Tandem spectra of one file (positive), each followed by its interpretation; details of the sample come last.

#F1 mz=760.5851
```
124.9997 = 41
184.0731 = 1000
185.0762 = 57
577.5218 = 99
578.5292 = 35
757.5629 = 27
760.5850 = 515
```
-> Main product ions: 184.0731 C5H15NO4P+, 124.9997 C2H6O4P+. Lipid: PC 34:1 (C42H82NO8P, [M+H]+). Retention 8.9 min.

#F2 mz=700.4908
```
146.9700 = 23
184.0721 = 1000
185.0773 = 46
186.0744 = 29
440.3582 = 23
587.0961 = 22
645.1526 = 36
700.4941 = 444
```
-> [M+H]+ of PC 30:3, C38H70NO8P (rule-based lipid annotation). Retention 9.1 min.

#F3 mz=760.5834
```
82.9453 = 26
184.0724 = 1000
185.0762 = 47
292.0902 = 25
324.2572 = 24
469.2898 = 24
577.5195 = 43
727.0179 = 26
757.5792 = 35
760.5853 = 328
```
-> Lipid: PC 34:1 (C42H82NO8P, [M+H]+). Only the total of carbons and double bonds is known. Retention 7.9 min.

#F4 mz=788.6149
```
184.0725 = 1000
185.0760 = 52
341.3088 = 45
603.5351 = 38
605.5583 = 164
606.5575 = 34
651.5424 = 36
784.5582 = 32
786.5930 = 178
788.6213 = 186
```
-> Assigned ions: 605.5583 C36H78O4P+, 184.0725 C5H15NO4P+. Lipid: PC 36:1 (C44H86NO8P, [M+H]+). Retention 8.8 min.

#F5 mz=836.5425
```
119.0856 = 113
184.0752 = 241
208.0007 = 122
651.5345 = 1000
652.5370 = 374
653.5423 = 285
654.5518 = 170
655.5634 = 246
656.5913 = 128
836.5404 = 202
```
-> Fragments: 655.5634 C43H75O4+, 651.5345 C43H71O4+, 208.0007 C5H7NO6P+, 119.0856 C9H11+. [M+H]+ of PS 40:6, C46H78NO10P (rule-based lipid annotation). Retention 8.7 min.

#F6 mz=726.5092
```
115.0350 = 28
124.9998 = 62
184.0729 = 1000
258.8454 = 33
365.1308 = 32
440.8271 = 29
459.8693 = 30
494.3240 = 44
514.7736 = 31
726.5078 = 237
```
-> Fragment formulas: 494.3240 C24H49NO7P+, 184.0729 C5H15NO4P+, 124.9998 C2H6O4P+. phosphatidylcholine; PC 32:4; C40H72NO8P; [M+H]+. Only the total of carbons and double bonds is known. Retention 9.2 min.

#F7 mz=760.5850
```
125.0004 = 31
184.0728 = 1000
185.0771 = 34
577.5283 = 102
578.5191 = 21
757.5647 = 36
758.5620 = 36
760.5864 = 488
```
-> Fragments are those of a phosphatidylcholine. Mass fits PC 34:1, C42H82NO8P, as [M+H]+. Retention 8.5 min.

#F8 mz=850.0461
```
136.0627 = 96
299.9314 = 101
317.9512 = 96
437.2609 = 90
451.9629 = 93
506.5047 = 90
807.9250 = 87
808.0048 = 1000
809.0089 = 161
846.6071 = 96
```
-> No confident match or formula. Retention 7.8 min.

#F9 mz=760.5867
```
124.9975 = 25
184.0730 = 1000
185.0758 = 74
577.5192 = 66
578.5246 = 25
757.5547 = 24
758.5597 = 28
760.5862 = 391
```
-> Lipid: PC 34:1 (C42H82NO8P, [M+H]+). Retention 8.5 min.

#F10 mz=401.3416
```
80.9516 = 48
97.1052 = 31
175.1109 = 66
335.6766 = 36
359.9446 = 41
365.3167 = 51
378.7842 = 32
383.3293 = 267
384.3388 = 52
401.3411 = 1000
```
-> The ion is C27H45O2+. Class: Steroids and steroid derivatives. Retention 8.1 min.
Candidates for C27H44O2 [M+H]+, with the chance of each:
- alfacalcidol, C=C1C(=CC=C2CCCC3(C)C2CCC3C(C)CCCC(C)C)CC(O)CC1O: 0.25
- cholesta-5,7-dien-3beta,25-diol, CC(CCCC(C)(C)O)C1CCC2C3=CC=C4CC(O)CCC4(C)C3CCC21C: 0.10
- cholesta-5,7-dien-3beta,4beta-diol, CC(C)CCCC(C)C1CCC2C3=CC=C4C(O)C(O)CCC4(C)C3CCC21C: 0.08
- Calcidiol, C=C1CCC(O)CC1=CC=C1CCCC2(C)C1CCC2C(C)CCCC(C)(C)O: 0.04
- Cholesta-5,7-diene-1,3-diol, CC(C)CCCC(C)C1CCC2C3=CC=C4CC(O)CC(O)C4(C)C3CCC21C: 0.03
- none of these: 0.50

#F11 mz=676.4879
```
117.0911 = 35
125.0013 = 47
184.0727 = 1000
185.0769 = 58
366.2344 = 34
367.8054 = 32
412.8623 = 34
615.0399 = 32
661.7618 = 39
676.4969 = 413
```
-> Fragments are those of a phosphatidylcholine. Mass fits PC 28:1, C36H70NO8P, as [M+H]+. Only the total of carbons and double bonds is known. Retention 9.2 min.

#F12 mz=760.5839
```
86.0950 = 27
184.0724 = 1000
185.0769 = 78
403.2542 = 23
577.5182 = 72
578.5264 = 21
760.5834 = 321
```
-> Fragments: 577.5182 C37H69O4+, 184.0724 C5H15NO4P+. Level 3: PC 34:1 | C42H82NO8P | [M+H]+. Retention 8.4 min.

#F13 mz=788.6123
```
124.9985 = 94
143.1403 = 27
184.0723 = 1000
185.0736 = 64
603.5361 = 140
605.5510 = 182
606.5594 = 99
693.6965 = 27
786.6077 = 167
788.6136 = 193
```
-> phosphatidylcholine; PC 36:1; C44H86NO8P; [M+H]+. Retention 8.8 min.

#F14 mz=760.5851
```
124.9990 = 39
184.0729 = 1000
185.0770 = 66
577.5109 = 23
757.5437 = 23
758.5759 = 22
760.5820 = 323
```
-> [M+H]+ of PC 34:1, C42H82NO8P (rule-based lipid annotation). Retention 9.0 min.

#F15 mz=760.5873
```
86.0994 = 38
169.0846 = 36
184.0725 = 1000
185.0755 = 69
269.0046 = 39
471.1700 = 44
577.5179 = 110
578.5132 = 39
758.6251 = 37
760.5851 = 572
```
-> PC 34:1, C42H82NO8P, [M+H]+; phosphatidylcholine by its class-specific fragments. Only the total of carbons and double bonds is known. Retention 7.3 min.

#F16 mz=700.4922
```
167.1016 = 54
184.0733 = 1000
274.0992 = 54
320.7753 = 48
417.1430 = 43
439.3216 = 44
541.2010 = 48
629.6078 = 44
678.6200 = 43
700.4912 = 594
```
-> [M+H]+ of PC 30:3, C38H70NO8P (rule-based lipid annotation). Retention 9.0 min.

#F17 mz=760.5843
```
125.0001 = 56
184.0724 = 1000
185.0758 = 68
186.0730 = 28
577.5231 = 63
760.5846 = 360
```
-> Fragment formulas: 184.0724 C5H15NO4P+, 125.0001 C2H6O4P+. phosphatidylcholine; PC 34:1; C42H82NO8P; [M+H]+. Retention 8.7 min.

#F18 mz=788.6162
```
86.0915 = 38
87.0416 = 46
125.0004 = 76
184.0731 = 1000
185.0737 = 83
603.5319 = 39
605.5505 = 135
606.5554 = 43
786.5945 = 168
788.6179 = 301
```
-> phosphatidylcholine; PC 36:1; C44H86NO8P; [M+H]+. Retention 9.1 min.

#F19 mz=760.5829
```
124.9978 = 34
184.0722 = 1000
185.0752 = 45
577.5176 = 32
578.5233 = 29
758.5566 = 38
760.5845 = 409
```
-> [M+H]+ of PC 34:1, C42H82NO8P (rule-based lipid annotation). Retention 9.0 min.

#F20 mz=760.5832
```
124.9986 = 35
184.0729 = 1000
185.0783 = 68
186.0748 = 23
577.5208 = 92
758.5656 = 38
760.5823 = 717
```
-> phosphatidylcholine; PC 34:1; C42H82NO8P; [M+H]+. Retention 8.7 min.

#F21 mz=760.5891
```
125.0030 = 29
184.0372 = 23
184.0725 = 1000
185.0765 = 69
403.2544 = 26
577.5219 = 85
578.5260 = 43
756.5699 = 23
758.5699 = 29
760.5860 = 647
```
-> Likely formula C42H82NO8P ([M+H]+, ion C42H83NO8P+). Class: Glycerophospholipids. Retention 8.4 min.

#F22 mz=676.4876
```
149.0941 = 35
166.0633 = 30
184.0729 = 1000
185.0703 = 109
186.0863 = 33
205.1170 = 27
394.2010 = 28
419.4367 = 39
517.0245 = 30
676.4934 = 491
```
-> phosphatidylcholine; PC 28:1; C36H70NO8P; [M+H]+. Retention 9.2 min.

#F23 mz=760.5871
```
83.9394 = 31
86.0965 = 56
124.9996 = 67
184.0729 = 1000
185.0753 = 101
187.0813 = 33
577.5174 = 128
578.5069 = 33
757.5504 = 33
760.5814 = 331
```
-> Level 3: PC 34:1 | C42H82NO8P | [M+H]+. Retention 7.9 min.

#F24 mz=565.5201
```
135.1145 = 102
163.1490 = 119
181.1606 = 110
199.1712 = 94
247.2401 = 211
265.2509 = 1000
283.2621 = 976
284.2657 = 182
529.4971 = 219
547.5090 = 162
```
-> Peaks explained: 283.2621 C18H35O2+, 265.2509 C18H33O+. The ion is C36H69O4+. Retention 8.0 min.

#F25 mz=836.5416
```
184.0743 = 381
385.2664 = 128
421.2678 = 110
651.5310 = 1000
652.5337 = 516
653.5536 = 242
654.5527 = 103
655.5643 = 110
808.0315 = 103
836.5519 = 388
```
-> PS 40:6, C46H78NO10P, [M+H]+; phosphatidylserine by its class-specific fragments. Only the total of carbons and double bonds is known. Retention 8.8 min.

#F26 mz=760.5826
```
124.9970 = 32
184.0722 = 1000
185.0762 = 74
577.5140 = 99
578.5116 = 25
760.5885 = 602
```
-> PC 34:1, C42H82NO8P, [M+H]+; phosphatidylcholine by its class-specific fragments. Retention 8.9 min.

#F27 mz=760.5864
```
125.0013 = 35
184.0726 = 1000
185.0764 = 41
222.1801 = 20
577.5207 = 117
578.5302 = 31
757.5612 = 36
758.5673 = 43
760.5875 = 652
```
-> Level 3: PC 34:1 | C42H82NO8P | [M+H]+. Retention 8.3 min.

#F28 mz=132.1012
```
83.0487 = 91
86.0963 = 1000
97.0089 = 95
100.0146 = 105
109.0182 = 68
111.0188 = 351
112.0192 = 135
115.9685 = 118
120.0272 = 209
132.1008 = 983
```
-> Fragments: 86.0963 C5H12N+, 83.0487 C5H7O+. Likely formula C6H13NO2 ([M+H]+, ion C6H14NO2+). Class: Carboxylic acids and derivatives. Retention 8.4 min.
Candidates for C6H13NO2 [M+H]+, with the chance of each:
- Leucine, CC(C)CC(N)C(=O)O: 0.31
- Isoleucine, CCC(C)C(N)C(=O)O: 0.08
- none of these: 0.61

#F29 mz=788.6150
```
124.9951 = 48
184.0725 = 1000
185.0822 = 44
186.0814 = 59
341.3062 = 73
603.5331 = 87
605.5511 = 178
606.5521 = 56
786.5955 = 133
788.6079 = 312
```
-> Fragments are those of a phosphatidylcholine. Mass fits PC 36:1, C44H86NO8P, as [M+H]+. Retention 8.8 min.

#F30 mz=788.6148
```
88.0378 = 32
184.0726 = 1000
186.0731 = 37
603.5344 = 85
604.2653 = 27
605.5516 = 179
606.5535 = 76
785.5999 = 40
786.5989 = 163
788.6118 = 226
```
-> Level 3: PC 36:1 | C44H86NO8P | [M+H]+. Sum composition; the individual chains are not resolved. Retention 9.1 min.

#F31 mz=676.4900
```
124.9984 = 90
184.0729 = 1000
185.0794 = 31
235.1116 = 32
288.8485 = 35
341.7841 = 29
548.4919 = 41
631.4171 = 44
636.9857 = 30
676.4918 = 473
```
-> Fragments are those of a phosphatidylcholine. Mass fits PC 28:1, C36H70NO8P, as [M+H]+. Retention 9.2 min.

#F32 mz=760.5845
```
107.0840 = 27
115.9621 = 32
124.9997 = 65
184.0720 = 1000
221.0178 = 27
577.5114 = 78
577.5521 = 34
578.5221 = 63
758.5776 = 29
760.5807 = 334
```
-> Fragments are those of a phosphatidylcholine. Mass fits PC 34:1, C42H82NO8P, as [M+H]+. Retention 7.2 min.

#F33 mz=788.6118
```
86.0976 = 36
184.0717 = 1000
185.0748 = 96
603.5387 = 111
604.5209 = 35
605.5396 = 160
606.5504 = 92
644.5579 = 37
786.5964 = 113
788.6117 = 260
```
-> The ion is C44H87NO8P+. Class: Glycerophospholipids. Retention 8.9 min.

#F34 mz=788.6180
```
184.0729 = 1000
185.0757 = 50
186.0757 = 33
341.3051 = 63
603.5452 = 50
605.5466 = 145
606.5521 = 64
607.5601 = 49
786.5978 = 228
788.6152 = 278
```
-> Level 3: PC 36:1 | C44H86NO8P | [M+H]+. Retention 8.6 min.

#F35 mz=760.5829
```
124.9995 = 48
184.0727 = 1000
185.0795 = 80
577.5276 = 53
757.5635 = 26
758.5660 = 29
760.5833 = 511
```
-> Fragments are those of a phosphatidylcholine. Mass fits PC 34:1, C42H82NO8P, as [M+H]+. Retention 9.0 min.

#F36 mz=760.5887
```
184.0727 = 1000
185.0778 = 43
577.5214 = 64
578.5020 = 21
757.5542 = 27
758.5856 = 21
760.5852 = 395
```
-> Likely formula C42H82NO8P ([M+H]+, ion C42H83NO8P+). Class: Glycerophospholipids. Retention 8.6 min.

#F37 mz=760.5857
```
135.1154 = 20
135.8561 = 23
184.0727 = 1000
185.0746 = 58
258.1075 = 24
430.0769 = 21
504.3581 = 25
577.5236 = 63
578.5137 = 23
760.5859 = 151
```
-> Lipid: PC 34:1 (C42H82NO8P, [M+H]+). Retention 7.4 min.

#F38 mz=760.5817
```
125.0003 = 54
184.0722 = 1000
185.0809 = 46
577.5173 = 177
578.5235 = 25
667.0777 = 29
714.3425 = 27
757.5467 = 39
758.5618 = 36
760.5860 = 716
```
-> PC 34:1, C42H82NO8P, [M+H]+; phosphatidylcholine by its class-specific fragments. Only the total of carbons and double bonds is known. Retention 7.9 min.

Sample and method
Organism: Mus musculus
Mass spectrometer: Bruker impact HD (Q-TOF)
Preparation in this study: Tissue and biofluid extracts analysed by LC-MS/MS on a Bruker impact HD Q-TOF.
Time: embryonic day 17.5
Study: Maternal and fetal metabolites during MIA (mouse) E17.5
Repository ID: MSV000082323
